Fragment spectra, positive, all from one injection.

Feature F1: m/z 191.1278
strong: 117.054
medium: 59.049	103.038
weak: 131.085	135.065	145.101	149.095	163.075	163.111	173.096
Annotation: Peaks explained: 117.054 C5H9O3+, 103.038 C4H7O3+, 59.049 C3H7O+. Ion C9H19O4+, likely [M+H]+ of C9H18O4; structure open. Retention 6.1 min.

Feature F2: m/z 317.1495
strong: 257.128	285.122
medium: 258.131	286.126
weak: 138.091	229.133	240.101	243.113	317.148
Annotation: Peaks explained: 285.122 C16H17N2O3+, 257.128 C15H17N2O2+. Tentative composition C17H21N2O4+. Retention 6.2 min.

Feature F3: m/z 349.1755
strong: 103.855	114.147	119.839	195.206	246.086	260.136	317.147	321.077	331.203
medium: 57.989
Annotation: No confident match or formula. Retention 6.2 min.

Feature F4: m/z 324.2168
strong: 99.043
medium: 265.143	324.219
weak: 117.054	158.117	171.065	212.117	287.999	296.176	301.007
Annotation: Fragments: 265.143 C15H21O4+, 171.065 C8H11O4+, 99.043 C5H7O2+. Ion formula C18H30NO4+; adduct and structure open. Retention 6.2 min.

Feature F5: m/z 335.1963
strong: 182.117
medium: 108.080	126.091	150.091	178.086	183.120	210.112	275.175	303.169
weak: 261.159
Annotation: Ion C18H27N2O4+, likely [M+H]+ of C18H26N2O4; structure open. Retention 6.3 min.

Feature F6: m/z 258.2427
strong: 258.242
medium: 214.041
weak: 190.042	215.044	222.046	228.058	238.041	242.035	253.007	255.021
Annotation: No confident match or formula. Retention 6.5 min.

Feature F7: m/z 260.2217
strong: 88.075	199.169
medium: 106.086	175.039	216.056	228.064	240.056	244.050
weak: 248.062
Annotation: Ion C14H30NO3+, likely [M+H]+ of C14H29NO3; structure open. Class: Fatty Acyls. Retention 7.0 min.
Possible structures for C14H29NO3 [M+H]+ (probability): N,N-bis(2-hydroxyethyl)decanamide, CCCCCCCCCC(=O)N(CCO)CCO: 0.30; 2-(2-hydroxyethylamino)ethyl decanoate, CCCCCCCCCC(=O)OCCNCCO: 0.09; something else: 0.61

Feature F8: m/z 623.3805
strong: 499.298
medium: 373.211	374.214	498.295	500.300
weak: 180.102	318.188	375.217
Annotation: No annotation. Retention 7.1 min.

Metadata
Source given for the study: environmental samples
Acquired on: LTQ Orbitrap Elite
Study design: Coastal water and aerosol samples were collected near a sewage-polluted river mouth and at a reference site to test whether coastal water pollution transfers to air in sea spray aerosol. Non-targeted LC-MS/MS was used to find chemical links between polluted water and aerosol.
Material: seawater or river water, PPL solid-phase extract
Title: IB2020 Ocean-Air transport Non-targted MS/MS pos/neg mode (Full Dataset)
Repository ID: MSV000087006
